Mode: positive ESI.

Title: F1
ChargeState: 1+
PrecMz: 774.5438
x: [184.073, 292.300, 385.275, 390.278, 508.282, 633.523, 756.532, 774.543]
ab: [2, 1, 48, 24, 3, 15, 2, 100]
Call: Likely formula C45H76NO7P ([M+H]+, ion C45H77NO7P+). Class: Glycerophospholipids. (p = 1.00). It comes off at 396 s.

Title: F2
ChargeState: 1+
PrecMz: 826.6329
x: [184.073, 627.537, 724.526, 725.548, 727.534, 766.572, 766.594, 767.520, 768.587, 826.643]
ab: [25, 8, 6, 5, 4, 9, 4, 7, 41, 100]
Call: Precursor ion composition C47H89NO8P+; no structure assigned. It comes off at 397 s.

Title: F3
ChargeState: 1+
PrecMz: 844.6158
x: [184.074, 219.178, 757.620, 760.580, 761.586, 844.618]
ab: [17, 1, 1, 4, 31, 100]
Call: Assigned ions: 761.586 C46H82O6P+, 184.074 C5H15NO4P+. [M+H]+ of PC O-42:8, C50H86NO7P (rule-based lipid annotation). Only the total of carbons and double bonds is known. It comes off at 397 s.

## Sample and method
Sample origin: Homo sapiens
Study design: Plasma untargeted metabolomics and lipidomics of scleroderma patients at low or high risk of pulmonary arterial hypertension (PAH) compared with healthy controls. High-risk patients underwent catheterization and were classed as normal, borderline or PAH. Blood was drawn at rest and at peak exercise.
Treatment: rest
Method: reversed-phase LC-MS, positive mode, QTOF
Material: plasma
Clinical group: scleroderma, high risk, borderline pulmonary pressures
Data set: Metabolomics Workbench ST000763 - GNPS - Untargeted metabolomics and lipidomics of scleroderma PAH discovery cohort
